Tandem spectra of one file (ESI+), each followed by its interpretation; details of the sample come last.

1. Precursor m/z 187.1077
98.060:920 [C5H8NO+]
108.082:136 [C7H10N+]
111.092:194 [C6H11N2+]
126.091:183 [C7H12NO+]
138.964:132
140.106:187
141.102:1000 [C7H13N2O+]
156.974:154
174.985:138
187.108:589 [C8H15N2O3+ precursor]
What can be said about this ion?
Ion formula C8H15N2O3+; adduct and structure open. Retention 18 s.

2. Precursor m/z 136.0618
82.040:75 [C3H4N3+]
92.025:220 [C4H2N3+]
94.041:149 [C4H4N3+]
109.051:32 [C4H5N4+]
110.035:296
118.918:29
119.035:1000 [C5H3N4+]
120.019:40
120.037:53
136.062:349 [C5H6N5+ precursor]
What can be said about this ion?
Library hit: Adenine; C5H5N5; [M+H]+; Nc1ncnc2[nH]cnc12. Regioisomers cannot be ruled out by MS2. Class: Organoheterocyclic compounds / Imidazopyrimidines. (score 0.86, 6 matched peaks). Retention 20 s.

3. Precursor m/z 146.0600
77.040:27
101.038:38
119.048:21
128.049:1000 [C9H6N+]
129.049:144
130.040:22
146.060:408 [C9H8NO+ precursor]
Best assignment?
Ion formula C9H8NO+; adduct and structure open. Class: Isoquinolines and derivatives. Retention 184 s.

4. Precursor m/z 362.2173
112.076:301 [C6H10NO+]
140.070:311 [C7H10NO2+]
152.070:388 [C8H10NO2+]
184.132:323
266.176:414 [C15H24NO3+]
284.186:402 [C15H26NO4+]
302.196:1000 [C15H28NO5+]
308.184:266
326.196:263 [C17H28NO5+]
362.218:830 [C17H32NO7+ precursor]
Best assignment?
Ion C17H32NO7+, likely [M+H]+ of C17H31NO7; structure open. Retention 185 s.

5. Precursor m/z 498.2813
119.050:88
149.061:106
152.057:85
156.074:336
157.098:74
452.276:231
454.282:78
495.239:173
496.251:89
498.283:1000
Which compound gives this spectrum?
Unassigned. Retention 193 s.

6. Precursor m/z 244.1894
91.054:189 [C7H7+]
93.070:270 [C7H9+]
95.086:136 [C7H11+]
107.086:841 [C8H11+]
109.100:122
121.101:574 [C9H13+]
135.118:137
139.075:149
161.132:141 [C12H17+]
163.148:1000 [C12H19+]
What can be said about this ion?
Ion C13H26NO3+, likely [M+NH4]+ of C13H22O3; structure open. Retention 198 s.

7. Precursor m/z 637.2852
166.087:266 [C9H12NO2+]
311.139:509 [C18H19N2O3+]
313.155:182 [C18H21N2O3+]
338.124:221 [C16H20NO7+]
339.135:255 [C19H19N2O4+]
452.217:1000 [C25H30N3O5+]
453.219:382
478.201:263 [C31H28NO4+]
479.206:199 [C28H31O7+]
619.277:319 [C33H39N4O8+]
What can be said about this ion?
Ion C33H41N4O9+, likely [M+H]+ of C33H40N4O9; structure open. Retention 211 s.
Possible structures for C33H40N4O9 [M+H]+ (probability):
- CC1=C(CCC(=O)O)C(=Cc2[nH]c(CC3NC(=O)C(C(O)CO)=C3C)c(C)c2CCC(=O)O)N=C1C=C1NC(=O)C(C)=C1CCO (in silico) (0.06)
- Cc1c(C=O)[nH]c(Cc2[nH]c3c(c2C)C(=O)C(C(=O)O)C3c2[nH]c(CC3NC(=O)C(CO)C3C)c(C)c2CCC(=O)O)c1CCO (in silico) (0.04)
- none of these (0.90)

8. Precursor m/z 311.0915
107.049:138 [C7H7O+]
145.065:99 [C10H9O+]
211.075:67 [C14H11O2+]
219.080:136 [C16H11O+]
237.090:125 [C16H13O2+]
247.075:1000 [C17H11O2+]
248.079:185
249.087:54
265.086:131 [C17H13O3+]
311.091:56 [C18H15O5+ precursor]
Best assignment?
Ion C18H15O5+, likely [M+H]+ of C18H14O5; structure open. Retention 212 s.

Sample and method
Organism: Ceratotherium simum simum
Mass spectrometer: maXis
Study design: Untargeted metabolomics of fecal extracts from southern white rhinoceros sampled as numbered animals and wells.
Sample: method: C18 RP-UHPLC, positive mode, Bruker maXis Impact; extract: methanol; material: feces
Data set: SD Zoo - TheWilds - Maxis
Keywords: Rhino, fecal
Repository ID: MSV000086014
